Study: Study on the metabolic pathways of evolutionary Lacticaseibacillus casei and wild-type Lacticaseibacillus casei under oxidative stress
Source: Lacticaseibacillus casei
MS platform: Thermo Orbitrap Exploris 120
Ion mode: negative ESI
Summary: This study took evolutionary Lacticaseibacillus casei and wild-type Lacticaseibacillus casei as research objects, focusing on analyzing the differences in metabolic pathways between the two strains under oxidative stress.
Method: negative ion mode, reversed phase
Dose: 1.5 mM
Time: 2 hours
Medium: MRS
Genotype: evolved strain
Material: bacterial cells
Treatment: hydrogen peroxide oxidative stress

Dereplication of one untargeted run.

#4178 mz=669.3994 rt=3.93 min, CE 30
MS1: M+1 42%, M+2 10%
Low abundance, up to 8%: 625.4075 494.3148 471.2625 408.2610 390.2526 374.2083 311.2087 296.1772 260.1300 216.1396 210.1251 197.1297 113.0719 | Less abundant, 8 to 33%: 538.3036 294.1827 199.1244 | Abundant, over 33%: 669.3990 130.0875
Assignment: Ion C35H53N6O7-, likely [M-H]- of C35H54N6O7; structure open.
Assigned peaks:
- 669.3990 C35H53N6O7- (precursor)
- 625.4075 C34H53N6O5- (loss of CO2)
- 538.3036 C29H40N5O5- (loss of C6H13NO2)
- 494.3148 C28H40N5O3- (loss of C7H13NO4)
- 471.2625 C25H35N4O5- (loss of C10H18N2O2)
- 408.2610 C20H34N5O4-
- 374.2083 C20H28N3O4-
- 296.1772 C18H22N3O-
- 294.1827 C15H24N3O3-
- 260.1300 C15H18NO3-
- 216.1396 C14H18NO-
- 210.1251 C10H16N3O2-
- 199.1244 C13H15N2-
- 197.1297 C10H17N2O2-
- 130.0875 C6H12NO2-
- 113.0719 C5H9N2O-
Structure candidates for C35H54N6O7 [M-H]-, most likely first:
- CC(C)CC(NC(=O)C(Cc1ccccc1)NC(=O)C1CCCN1C(=O)C1CCCN1C(=O)C(NC(=O)C(N)C(C)C)C(C)C)C(=O)O, p=0.13
- CCC(C)C(NC(=O)C(Cc1ccccc1)NC(=O)C1CCCN1C(=O)C1CCCN1C(=O)C(NC(=O)C(N)C(C)C)C(C)C)C(=O)O (in silico), p=0.03
- none of these, p=0.84

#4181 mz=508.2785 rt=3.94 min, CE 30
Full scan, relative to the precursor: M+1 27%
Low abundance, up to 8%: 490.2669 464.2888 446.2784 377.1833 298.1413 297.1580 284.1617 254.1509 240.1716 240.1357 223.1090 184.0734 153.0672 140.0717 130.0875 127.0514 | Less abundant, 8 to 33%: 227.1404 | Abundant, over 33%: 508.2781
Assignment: Ion formula C24H38N5O7-; adduct and structure open.
Assigned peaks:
- 508.2781 C24H38N5O7- (precursor)
- 490.2669 C24H36N5O6- (loss of H2O)
- 464.2888 C23H38N5O5- (loss of CO2)
- 446.2784 C23H36N5O4- (loss of CH2O3)
- 377.1833 C18H25N4O5- (loss of C6H13NO2)
- 298.1413 C13H20N3O5-
- 284.1617 C13H22N3O4-
- 254.1509 C12H20N3O3-
- 240.1716 C12H22N3O2-
- 240.1357 C11H18N3O3-
- 227.1404 C11H19N2O3-
- 223.1090 C11H15N2O3-
- 184.0734 C7H10N3O3-
- 153.0672 C7H9N2O2-
- 140.0717 C7H10NO2-
- 130.0875 C6H12NO2-
- 127.0514 C5H7N2O2-

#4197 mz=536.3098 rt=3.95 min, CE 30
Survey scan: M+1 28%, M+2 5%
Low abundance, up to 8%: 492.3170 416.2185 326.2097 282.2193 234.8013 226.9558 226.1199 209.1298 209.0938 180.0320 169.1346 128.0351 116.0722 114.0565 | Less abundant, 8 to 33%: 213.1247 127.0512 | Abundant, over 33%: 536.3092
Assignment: Ion C26H42N5O7-, likely [M-H]- of C26H43N5O7; structure open.
Assigned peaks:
- 536.3092 C26H42N5O7- (precursor)
- 416.2185 C22H30N3O5- (loss of C4H12N2O2)
- 326.2097 C18H30O5-•
- 282.2193 C15H28N3O2-
- 226.1199 C10H16N3O3-
- 213.1247 C10H17N2O3-
- 209.1298 C11H17N2O2-
- 209.0938 C10H13N2O3-
- 169.1346 C9H17N2O-
- 128.0351 C5H6NO3-
- 127.0512 C5H7N2O2-
- 116.0722 C5H10NO2-
- 114.0565 C5H8NO2-

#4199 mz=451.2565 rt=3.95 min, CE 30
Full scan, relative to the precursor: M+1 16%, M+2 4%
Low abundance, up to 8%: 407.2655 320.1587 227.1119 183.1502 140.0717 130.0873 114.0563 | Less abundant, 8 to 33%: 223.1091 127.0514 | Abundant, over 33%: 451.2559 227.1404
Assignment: Ion C22H35N4O6-, likely [M-H]- of C22H36N4O6; structure open. Likely class: Polypeptides.
Assigned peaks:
- 451.2559 C22H35N4O6- (precursor)
- 407.2655 C21H35N4O4- (loss of CO2)
- 227.1404 C11H19N2O3-
- 223.1091 C11H15N2O3-
- 140.0717 C7H10NO2-
- 130.0873 C6H12NO2-
- 127.0514 C5H7N2O2-
- 114.0563 C5H8NO2-

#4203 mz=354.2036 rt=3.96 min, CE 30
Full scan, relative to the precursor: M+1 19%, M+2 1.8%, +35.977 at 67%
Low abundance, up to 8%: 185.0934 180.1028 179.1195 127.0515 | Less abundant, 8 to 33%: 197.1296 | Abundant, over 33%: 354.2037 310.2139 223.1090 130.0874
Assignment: Ion formula C17H28N3O5-; adduct and structure open.
Assigned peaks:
- 354.2037 C17H28N3O5- (precursor)
- 310.2139 C16H28N3O3- (loss of CO2)
- 223.1090 C11H15N2O3- (loss of C6H13NO2)
- 197.1296 C10H17N2O2- (loss of C7H11NO3)
- 185.0934 C8H13N2O3- (loss of C9H15NO2)
- 180.1028 C10H14NO2- (loss of C7H14N2O3)
- 179.1195 C10H15N2O- (loss of C7H13NO4)
- 130.0874 C6H12NO2-
- 127.0515 C5H7N2O2-

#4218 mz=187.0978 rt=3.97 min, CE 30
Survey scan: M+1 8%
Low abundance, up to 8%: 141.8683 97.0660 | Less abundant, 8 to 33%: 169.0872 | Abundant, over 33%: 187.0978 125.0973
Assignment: Ion C9H15O4-, likely [M-H]- of C9H16O4; structure open.
Assigned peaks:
- 187.0978 C9H15O4- (precursor)
- 169.0872 C9H13O3- (loss of H2O)
- 125.0973 C8H13O- (loss of CH2O3)
Structure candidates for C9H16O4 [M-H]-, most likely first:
- Azelaic acid, O=C(O)CCCCCCCC(=O)O, p=0.29
- none of these, p=0.71

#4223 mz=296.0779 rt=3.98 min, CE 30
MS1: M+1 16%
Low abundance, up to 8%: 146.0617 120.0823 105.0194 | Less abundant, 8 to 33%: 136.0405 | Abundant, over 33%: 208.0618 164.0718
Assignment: Ion C13H14NO7-, likely [M-H]- of C13H15NO7; structure open.
Assigned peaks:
- 208.0618 C10H10NO4- (loss of C3H4O3)
- 164.0718 C9H10NO2- (loss of C4H4O5)
- 136.0405 C7H6NO2- (loss of C6H8O5)
- 120.0823 C8H10N- (loss of C5H4O7)
- 105.0194 C3H5O4- (loss of C10H9NO3)

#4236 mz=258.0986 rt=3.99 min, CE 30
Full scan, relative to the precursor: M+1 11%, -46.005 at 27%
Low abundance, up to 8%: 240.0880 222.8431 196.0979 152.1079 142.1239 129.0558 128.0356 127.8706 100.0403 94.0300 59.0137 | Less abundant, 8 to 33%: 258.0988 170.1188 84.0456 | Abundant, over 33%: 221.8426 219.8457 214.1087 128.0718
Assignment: Ion formula C11H16NO6-; adduct and structure open. Likely class: Carboxylic acids and derivatives.
Assigned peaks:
- 258.0988 C11H16NO6- (precursor)
- 214.1087 C10H16NO4- (loss of CO2)
- 196.0979 C10H14NO3- (loss of CH2O3)
- 170.1188 C9H16NO2- (loss of C2O4)
- 152.1079 C9H14NO- (loss of C2H2O5)
- 142.1239 C8H16NO- (loss of C3O5)
- 129.0558 C6H9O3- (loss of C5H7NO3)
- 128.0718 C6H10NO2- (loss of C5H6O4)
- 94.0300 C5H4NO- (loss of C6H12O5)
- 84.0456 C4H6NO- (loss of C7H10O5)

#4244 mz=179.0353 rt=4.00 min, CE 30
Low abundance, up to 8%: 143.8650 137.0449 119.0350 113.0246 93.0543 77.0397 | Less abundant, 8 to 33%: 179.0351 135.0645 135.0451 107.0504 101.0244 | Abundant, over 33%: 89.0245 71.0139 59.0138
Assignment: Ion formula C9H7O4-; adduct and structure open.
Assigned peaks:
- 179.0351 C9H7O4- (precursor)
- 135.0451 C8H7O2- (loss of CO2)
- 113.0246 C5H5O3- (loss of C4H2O)
- 107.0504 C7H7O- (loss of C2O3)
- 77.0397 C6H5- (loss of C3H2O4)
- 71.0139 C3H3O2- (loss of C6H4O2)
- 59.0138 C2H3O2- (loss of C7H4O2)

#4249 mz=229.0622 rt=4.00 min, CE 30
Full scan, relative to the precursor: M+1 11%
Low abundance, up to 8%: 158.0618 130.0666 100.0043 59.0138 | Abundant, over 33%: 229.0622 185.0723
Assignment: Ion C12H9N2O3-, likely [M-H]- of C12H10N2O3; structure open.
Assigned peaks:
- 229.0622 C12H9N2O3- (precursor)
- 185.0723 C11H9N2O- (loss of CO2)
- 158.0618 C10H8NO- (loss of C2HNO2)
- 130.0666 C9H8N- (loss of C3HNO3)
- 59.0138 C2H3O2- (loss of C10H6N2O)
Structure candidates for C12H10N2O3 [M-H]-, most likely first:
- O=C1NC(C(=O)O)Cc2c[nH]c3cccc1c23, p=0.25
- O=C1NC(C(=O)O)Cc2c1[nH]c1ccccc21, p=0.21
- none of these, p=0.54

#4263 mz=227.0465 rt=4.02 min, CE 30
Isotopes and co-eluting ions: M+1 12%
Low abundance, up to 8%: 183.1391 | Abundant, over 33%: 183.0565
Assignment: Ion C12H7N2O3-, likely [M-H]- of C12H8N2O3; structure open.
Assigned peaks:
- 183.0565 C11H7N2O- (loss of CO2)
Structure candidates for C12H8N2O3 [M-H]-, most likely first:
- 1-hydroxy-9H-pyrido[3,4-b]indole-3-carboxylic acid, O=C(O)c1cc2c([nH]c3ccccc32)c(O)n1, p=0.09
- 4-oxo-1,5-dihydropyrido[3,2-b]indole-2-carboxylic acid, O=C(O)c1cc(=O)c2[nH]c3ccccc3c2[nH]1, p=0.04
- none of these, p=0.87

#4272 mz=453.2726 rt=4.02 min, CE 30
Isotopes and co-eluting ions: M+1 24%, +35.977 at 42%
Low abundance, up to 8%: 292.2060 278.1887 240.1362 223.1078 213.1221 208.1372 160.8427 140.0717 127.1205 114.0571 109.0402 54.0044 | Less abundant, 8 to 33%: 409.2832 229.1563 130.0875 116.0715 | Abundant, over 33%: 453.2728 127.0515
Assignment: Ion C22H37N4O6-, likely [M-H]- of C22H38N4O6; structure open.
Assigned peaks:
- 453.2728 C22H37N4O6- (precursor)
- 409.2832 C21H37N4O4- (loss of CO2)
- 240.1362 C11H18N3O3-
- 229.1563 C11H21N2O3-
- 140.0717 C7H10NO2-
- 130.0875 C6H12NO2-
- 127.0515 C5H7N2O2-
- 116.0715 C5H10NO2-
- 109.0402 C5H5N2O-

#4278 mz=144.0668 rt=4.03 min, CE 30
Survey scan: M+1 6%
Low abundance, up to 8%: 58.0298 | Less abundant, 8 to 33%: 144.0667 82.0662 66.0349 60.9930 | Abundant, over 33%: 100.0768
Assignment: Ion C6H10NO3-, likely [M-H]- of C6H11NO3; structure open.
Assigned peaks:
- 144.0667 C6H10NO3- (precursor)
- 100.0768 C5H10NO- (loss of CO2)
- 82.0662 C5H8N- (loss of CH2O3)
- 66.0349 C4H4N- (loss of C2H6O3)
- 60.9930 CHO3- (loss of C5H9N)
- 58.0298 C2H4NO- (loss of C4H6O2)
Structure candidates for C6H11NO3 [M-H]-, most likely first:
- 2-(hydroxyimino)isohexanoic acid, CC(C)CC(=NO)C(=O)O, p=0.37
- none of these, p=0.63

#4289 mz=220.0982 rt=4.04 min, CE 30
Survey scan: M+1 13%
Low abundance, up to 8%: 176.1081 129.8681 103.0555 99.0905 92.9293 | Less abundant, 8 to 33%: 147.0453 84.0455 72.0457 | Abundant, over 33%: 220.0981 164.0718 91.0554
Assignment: 3-phenyl-2-(propanoylamino)propanoic acid, CCC(=O)NC(Cc1ccccc1)C(=O)O; C12H15NO3, [M-H]-. No standard was run. Likely class: Carboxylic acids and derivatives.
Assigned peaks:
- 220.0981 C12H14NO3- (precursor)
- 164.0718 C9H10NO2- (*NC(Cc1ccccc1)C(=O)O)
- 147.0453 C9H7O2- (*C(Cc1ccccc1)C(=O)O)
- 91.0554 C7H7- (*Cc1ccccc1)
- 84.0455 C4H6NO- (loss of C8H8O2)
- 72.0457 C3H6NO- (loss of C9H8O2)
Structure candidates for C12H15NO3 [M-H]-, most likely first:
- 3-phenyl-2-(propanoylamino)propanoic acid, CCC(=O)NC(Cc1ccccc1)C(=O)O, p=0.92
- none of these, p=0.08

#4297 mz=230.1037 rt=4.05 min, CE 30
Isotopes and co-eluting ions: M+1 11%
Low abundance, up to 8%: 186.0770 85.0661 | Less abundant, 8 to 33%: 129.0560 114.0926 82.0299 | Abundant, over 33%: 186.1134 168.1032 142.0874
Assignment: Ion C10H16NO5-, likely [M-H]- of C10H17NO5; structure open.
Assigned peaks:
- 186.1134 C9H16NO3- (loss of CO2)
- 186.0770 C8H12NO4- (loss of C2H4O)
- 168.1032 C9H14NO2- (loss of CH2O3)
- 142.0874 C7H12NO2- (loss of C3H4O3)
- 129.0560 C6H9O3- (loss of C4H7NO2)
- 114.0926 C6H12NO- (loss of C4H4O4)
- 85.0661 C5H9O- (loss of C5H7NO4)
- 82.0299 C4H4NO- (loss of C6H12O4)

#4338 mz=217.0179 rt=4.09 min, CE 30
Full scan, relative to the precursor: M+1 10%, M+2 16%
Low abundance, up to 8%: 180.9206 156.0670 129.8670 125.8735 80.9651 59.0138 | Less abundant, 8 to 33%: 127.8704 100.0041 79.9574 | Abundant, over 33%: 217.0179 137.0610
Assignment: Ion C8H9O5S-, likely [M-H]- of C8H10O5S; structure open.
Assigned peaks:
- 217.0179 C8H9O5S- (precursor)
- 137.0610 C8H9O2- (loss of SO3)
- 80.9651 HO3S- (loss of C8H8O2)
Structure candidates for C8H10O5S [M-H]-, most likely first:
- Tyrosol 4-sulfate, O=S(=O)(O)Oc1ccc(CCO)cc1, p=0.22
- (5-ethyl-2-hydroxyphenyl)oxidanesulfonic acid, CCc1ccc(O)c(OS(=O)(=O)O)c1, p=0.06
- 2-(methoxymethyl)phenyl hydrogen sulfate, COCc1ccccc1OS(=O)(=O)O, p=0.03
- none of these, p=0.69

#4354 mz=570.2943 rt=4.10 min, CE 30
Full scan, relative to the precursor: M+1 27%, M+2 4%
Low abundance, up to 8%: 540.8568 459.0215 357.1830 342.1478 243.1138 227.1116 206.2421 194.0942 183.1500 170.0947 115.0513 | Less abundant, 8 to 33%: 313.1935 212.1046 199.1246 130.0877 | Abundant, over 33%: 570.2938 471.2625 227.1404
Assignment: Ion C29H40N5O7-, likely [M-H]- of C29H41N5O7; structure open.
Assigned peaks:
- 570.2938 C29H40N5O7- (precursor)
- 471.2625 C25H35N4O5- (loss of C4H5NO2)
- 357.1830 C20H25N2O4-
- 243.1138 C14H15N2O2-
- 227.1404 C11H19N2O3-
- 212.1046 C9H14N3O3-
- 199.1246 C13H15N2-
- 194.0942 C9H12N3O2-
- 183.1500 C10H19N2O-
- 130.0877 C6H12NO2-
- 115.0513 C4H7N2O2-

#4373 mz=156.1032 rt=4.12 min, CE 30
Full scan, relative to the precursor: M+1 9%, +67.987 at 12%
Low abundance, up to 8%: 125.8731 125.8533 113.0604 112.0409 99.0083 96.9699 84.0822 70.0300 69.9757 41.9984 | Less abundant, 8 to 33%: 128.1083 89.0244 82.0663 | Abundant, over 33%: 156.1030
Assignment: Ion formula C8H14NO2-; adduct and structure open.
Assigned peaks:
- 156.1030 C8H14NO2- (precursor)
- 128.1083 C7H14NO- (loss of CO)
- 113.0604 C6H9O2- (loss of C2H5N)
- 112.0409 C5H6NO2- (loss of C3H8)
- 84.0822 C5H10N- (loss of C3H4O2)
- 82.0663 C5H8N- (loss of C3H6O2)
- 70.0300 C3H4NO- (loss of C5H10O)
- 41.9984 CNO- (loss of C7H14O)

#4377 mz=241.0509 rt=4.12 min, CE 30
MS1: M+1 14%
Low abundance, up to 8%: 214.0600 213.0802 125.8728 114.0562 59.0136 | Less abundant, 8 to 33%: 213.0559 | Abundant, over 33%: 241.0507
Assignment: Ion C14H9O4-, likely [M-H]- of C14H10O4; structure open.
Assigned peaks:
- 241.0507 C14H9O4- (precursor)
- 213.0559 C13H9O3- (loss of CO)
- 59.0136 C2H3O2- (loss of C12H6O2)
Structure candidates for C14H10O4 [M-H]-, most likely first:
- O=C1CCC(=O)c2c1c(O)c1ccccc1c2O, p=0.13
- CC=Cc1cc2c(o1)C(=O)c1cc(C)oc1C2=O, p=0.07
- 2-ethyl-6-hydroxybenzo[g][1]benzofuran-4,5-dione, CCc1cc2c(o1)-c1cccc(O)c1C(=O)C2=O, p=0.05
- none of these, p=0.75

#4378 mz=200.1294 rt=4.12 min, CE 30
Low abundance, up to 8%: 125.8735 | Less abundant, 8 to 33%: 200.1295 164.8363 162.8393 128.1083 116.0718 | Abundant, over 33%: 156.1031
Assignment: Ion C10H18NO3-, likely [M-H]- of C10H19NO3; structure open. Likely class: Carboxylic acids and derivatives.
Assigned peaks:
- 200.1295 C10H18NO3- (precursor)
- 156.1031 C8H14NO2- (loss of C2H4O)
- 128.1083 C7H14NO- (loss of C3H4O2)
- 116.0718 C5H10NO2- (loss of C5H8O)

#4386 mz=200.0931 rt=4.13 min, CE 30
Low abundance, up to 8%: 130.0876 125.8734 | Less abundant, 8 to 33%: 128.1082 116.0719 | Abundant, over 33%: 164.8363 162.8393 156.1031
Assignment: Ion C9H14NO4-, likely [M-H]- of C9H15NO4; structure open.
Assigned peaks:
- 156.1031 C8H14NO2- (loss of CO2)
- 128.1082 C7H14NO- (loss of C2O3)
- 116.0719 C5H10NO2- (loss of C4H4O2)

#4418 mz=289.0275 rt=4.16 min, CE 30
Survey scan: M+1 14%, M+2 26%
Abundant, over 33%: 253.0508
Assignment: Ion C15H10ClO4-, likely [M+Cl]- of C15H10O4; structure open.
Assigned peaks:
- 253.0508 C15H9O4- (loss of HCl)
Structure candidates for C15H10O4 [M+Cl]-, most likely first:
- Chrysin, O=c1cc(-c2ccccc2)oc2cc(O)cc(O)c12, p=0.13
- none of these, p=0.87

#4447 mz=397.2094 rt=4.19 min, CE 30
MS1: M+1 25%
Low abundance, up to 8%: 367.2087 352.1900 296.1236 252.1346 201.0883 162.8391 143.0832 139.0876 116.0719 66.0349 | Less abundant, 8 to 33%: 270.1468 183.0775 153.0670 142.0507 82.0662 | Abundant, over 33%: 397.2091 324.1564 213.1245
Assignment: Ion formula C18H29N4O6-; adduct and structure open.
Assigned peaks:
- 397.2091 C18H29N4O6- (precursor)
- 324.1564 C15H22N3O5- (loss of C3H7NO)
- 270.1468 C12H20N3O4- (loss of C6H9NO2)
- 252.1346 C12H18N3O3- (loss of C6H11NO3)
- 213.1245 C10H17N2O3- (loss of C8H12N2O3)
- 201.0883 C8H13N2O4- (loss of C10H16N2O2)
- 183.0775 C8H11N2O3-
- 153.0670 C7H9N2O2-
- 143.0832 C6H11N2O2-
- 142.0507 C6H8NO3-
- 139.0876 C7H11N2O-
- 116.0719 C5H10NO2-
- 82.0662 C5H8N-
- 66.0349 C4H4N-

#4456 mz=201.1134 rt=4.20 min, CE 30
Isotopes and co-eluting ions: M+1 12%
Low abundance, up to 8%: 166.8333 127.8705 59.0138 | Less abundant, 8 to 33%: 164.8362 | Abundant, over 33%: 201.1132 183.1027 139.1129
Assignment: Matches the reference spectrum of Sebacic acid. Formula C10H18O4, ion [M-H]-, structure O=C(O)CCCCCCCCC(=O)O. Shorthand FA 10:1;O2. A positional isomer or stereoisomer could give the same spectrum.
Assigned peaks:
- 201.1132 C10H17O4- (precursor)
- 183.1027 C10H15O3- (loss of H2O)
- 139.1129 C9H15O- (loss of CH2O3)

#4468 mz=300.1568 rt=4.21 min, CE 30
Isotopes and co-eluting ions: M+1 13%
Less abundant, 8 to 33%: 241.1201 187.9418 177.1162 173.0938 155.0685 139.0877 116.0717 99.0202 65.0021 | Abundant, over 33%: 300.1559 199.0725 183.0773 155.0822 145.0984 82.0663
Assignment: Ion C13H22N3O5-, likely [M-H]- of C13H23N3O5; structure open.
Assigned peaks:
- 300.1559 C13H22N3O5- (precursor)
- 241.1201 C11H17N2O4- (loss of C2H5NO)
- 199.0725 C8H11N2O4- (loss of C5H11NO)
- 183.0773 C8H11N2O3- (loss of C5H11NO2)
- 177.1162 C11H15NO-•
- 173.0938 C7H13N2O3- (loss of C6H9NO2)
- 155.0822 C7H11N2O2- (loss of C6H11NO3)
- 145.0984 C6H13N2O2- (loss of C7H9NO3)
- 139.0877 C7H11N2O- (loss of C6H11NO4)
- 116.0717 C5H10NO2- (loss of C8H12N2O3)
- 99.0202 C3H3N2O2-
- 82.0663 C5H8N-

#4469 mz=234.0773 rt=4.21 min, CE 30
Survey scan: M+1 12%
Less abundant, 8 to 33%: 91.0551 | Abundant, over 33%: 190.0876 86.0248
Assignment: Ion C12H12NO4-, likely [M-H]- of C12H13NO4; structure open. Likely class: Carboxylic acids and derivatives.
Assigned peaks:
- 190.0876 C11H12NO2- (loss of CO2)
- 91.0551 C7H7- (loss of C5H5NO4)
- 86.0248 C3H4NO2- (loss of C9H8O2)
Structure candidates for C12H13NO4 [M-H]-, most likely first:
- 2-(2-oxopropanoylamino)-3-phenylpropanoic acid, CC(=O)C(=O)NC(Cc1ccccc1)C(=O)O, p=0.29
- 2-[[(2S)-oxirane-2-carbonyl]amino]-3-phenylpropanoic acid, O=C(O)C(Cc1ccccc1)NC(=O)C1CO1, p=0.05
- 2-(2-carboxyethylideneamino)-3-phenylpropanoic acid, O=C(O)CC=NC(Cc1ccccc1)C(=O)O, p=0.04
- none of these, p=0.62

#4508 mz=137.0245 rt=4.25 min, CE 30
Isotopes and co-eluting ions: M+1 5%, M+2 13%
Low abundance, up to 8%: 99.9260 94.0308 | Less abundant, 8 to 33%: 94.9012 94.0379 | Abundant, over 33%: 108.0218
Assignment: Ion C7H5O3-, likely [M-H]- of C7H6O3; structure open.
Assigned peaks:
- 108.0218 C6H4O2-•
Structure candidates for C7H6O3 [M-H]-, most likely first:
- 2,5-Dihydroxybenzaldehyde, O=Cc1cc(O)ccc1O, p=0.14
- 2,3-Dihydroxybenzaldehyde, O=Cc1cccc(O)c1O, p=0.05
- Salicylic acid, O=C(O)c1ccccc1O, p=0.05
- 3,4-Dihydroxybenzaldehyde, O=Cc1ccc(O)c(O)c1, p=0.04
- none of these, p=0.72

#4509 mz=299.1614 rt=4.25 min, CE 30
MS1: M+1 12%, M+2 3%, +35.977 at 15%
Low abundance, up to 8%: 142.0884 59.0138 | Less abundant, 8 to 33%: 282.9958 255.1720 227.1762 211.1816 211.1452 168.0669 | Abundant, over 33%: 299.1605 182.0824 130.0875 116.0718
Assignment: Ion C14H23N2O5-, likely [M-H]- of C14H24N2O5; structure open.
Assigned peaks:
- 299.1605 C14H23N2O5- (precursor)
- 255.1720 C13H23N2O3- (loss of CO2)
- 227.1762 C12H23N2O2- (loss of C2O3)
- 211.1816 C12H23N2O- (loss of C2O4)
- 211.1452 C11H19N2O2- (loss of C3H4O3)
- 182.0824 C9H12NO3- (loss of C5H11NO2)
- 168.0669 C8H10NO3- (loss of C6H13NO2)
- 130.0875 C6H12NO2- (loss of C8H11NO3)
- 116.0718 C5H10NO2- (loss of C9H13NO3)
- 59.0138 C2H3O2-

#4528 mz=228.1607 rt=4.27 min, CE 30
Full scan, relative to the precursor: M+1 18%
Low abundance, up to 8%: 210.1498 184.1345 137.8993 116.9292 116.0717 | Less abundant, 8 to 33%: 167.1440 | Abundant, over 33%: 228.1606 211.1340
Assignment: Ion C12H22NO3-, likely [M-H]- of C12H23NO3; structure open.
Assigned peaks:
- 228.1606 C12H22NO3- (precursor)
- 211.1340 C12H19O3- (loss of NH3)
- 210.1498 C12H20NO2- (loss of H2O)
- 184.1345 C10H18NO2- (loss of C2H4O)
- 167.1440 C11H19O- (loss of CH3NO2)
- 116.0717 C5H10NO2- (loss of C7H12O)
Structure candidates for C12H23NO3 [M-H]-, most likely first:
- 12-amino-12-oxododecanoic acid, NC(=O)CCCCCCCCCCC(=O)O (in silico), p=0.12
- none of these, p=0.88
